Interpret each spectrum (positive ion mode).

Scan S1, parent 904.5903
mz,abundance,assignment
86.0963,9,
121.0999,6,
163.1514,6,
180.1463,7,
184.0732,83,
187.0836,6,
191.1836,7,
195.0864,8,C7H15O6+
203.1779,7,
217.1976,7,
262.0441,7,
272.1165,6,
283.0121,8,
341.2945,11,
342.3086,7,
397.1810,6,
451.1973,8,
452.2397,6,C20H39NO8P+
459.2123,6,C22H36O8P+
460.1663,6,C27H27NO4P+
466.3290,10,
526.3242,8,
536.6722,10,
619.5908,7,
621.4495,6,C33H66O8P+
627.0813,6,
627.5350,100,C41H71O4+
628.5377,37,
629.5442,39,
630.5488,11,
637.2828,7,
649.5104,6,
792.3330,8,
840.2499,11,
857.4323,6,
871.5220,7,
What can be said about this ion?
[M+NH4]+ of PI 38:4, C47H83O13P (rule-based lipid annotation). It comes off at 472 s.

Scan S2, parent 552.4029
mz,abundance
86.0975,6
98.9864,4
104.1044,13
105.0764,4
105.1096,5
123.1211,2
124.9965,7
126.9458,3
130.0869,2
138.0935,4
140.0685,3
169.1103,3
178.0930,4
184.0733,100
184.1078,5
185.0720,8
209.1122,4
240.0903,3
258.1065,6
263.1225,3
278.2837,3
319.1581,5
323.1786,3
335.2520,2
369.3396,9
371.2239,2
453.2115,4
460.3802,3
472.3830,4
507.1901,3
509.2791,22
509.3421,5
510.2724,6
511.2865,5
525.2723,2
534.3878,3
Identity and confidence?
The ion is C28H59NO7P+. Confidence 0.95. It comes off at 493 s.

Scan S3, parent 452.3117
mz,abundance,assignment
95.0868,1,
98.0963,1,
98.9844,4,
109.1021,1,
155.0099,6,C3H8O5P+
280.2982,100,C19H38N+
281.3009,24,
282.3103,1,
298.3091,15,C19H40NO+
299.3137,4,
378.2777,3,
379.2741,1,
434.3020,3,
452.3104,3,precursor
Identity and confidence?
The ion is C22H47NO6P+. Confidence 0.99. It comes off at 430 s.

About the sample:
Species: Homo sapiens
Mass spectrometer: maXis
Extract: ethyl acetate and methanol
Clinical group: cystic fibrosis
Material: sputum
Method: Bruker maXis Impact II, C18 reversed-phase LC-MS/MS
Title: Longitudinal CF Sputum Samples
